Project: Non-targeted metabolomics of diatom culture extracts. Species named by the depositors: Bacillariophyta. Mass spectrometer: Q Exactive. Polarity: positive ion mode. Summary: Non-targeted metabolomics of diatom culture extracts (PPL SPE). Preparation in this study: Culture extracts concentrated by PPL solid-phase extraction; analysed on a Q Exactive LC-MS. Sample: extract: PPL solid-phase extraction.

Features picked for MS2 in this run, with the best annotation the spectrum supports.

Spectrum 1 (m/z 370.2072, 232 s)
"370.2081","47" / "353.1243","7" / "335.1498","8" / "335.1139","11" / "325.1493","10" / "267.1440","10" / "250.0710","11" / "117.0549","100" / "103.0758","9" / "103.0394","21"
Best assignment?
C15H32NO9+; most likely C15H28O9 as [M+NH4]+. No structure assigned. Class: Carboxylic acids and derivatives. Confidence 0.92.
Ranked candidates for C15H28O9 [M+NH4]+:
  COC(=O)CCOCCOCCOCCOCCOCC(=O)OC, p=0.22
  COC(=O)CCOCCOCCOCCOCCOCCC(=O)O, p=0.08
  other, p=0.70

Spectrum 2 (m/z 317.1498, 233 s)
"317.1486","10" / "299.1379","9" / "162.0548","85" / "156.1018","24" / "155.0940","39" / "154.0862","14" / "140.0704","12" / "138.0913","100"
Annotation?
Ion formula C17H21N2O4+; adduct and structure open. Confidence 1.00.

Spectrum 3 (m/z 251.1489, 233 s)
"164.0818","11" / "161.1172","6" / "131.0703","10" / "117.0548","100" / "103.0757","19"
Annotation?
C11H23O6+; most likely C11H22O6 as [M+H]+. No structure assigned. Confidence 0.95.

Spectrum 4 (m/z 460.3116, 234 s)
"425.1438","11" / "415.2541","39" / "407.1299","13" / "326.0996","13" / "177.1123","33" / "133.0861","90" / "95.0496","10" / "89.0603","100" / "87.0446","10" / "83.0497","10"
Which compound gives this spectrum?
C20H46NO10+; most likely C20H42O10 as [M+NH4]+. No structure assigned. Class: Organooxygen compounds. Confidence 0.90.

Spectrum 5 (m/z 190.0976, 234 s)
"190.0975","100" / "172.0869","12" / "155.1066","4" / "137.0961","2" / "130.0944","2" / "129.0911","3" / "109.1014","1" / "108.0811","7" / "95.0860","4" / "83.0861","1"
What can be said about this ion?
Ion formula C10H12N3O+; adduct and structure open. Confidence 0.97.
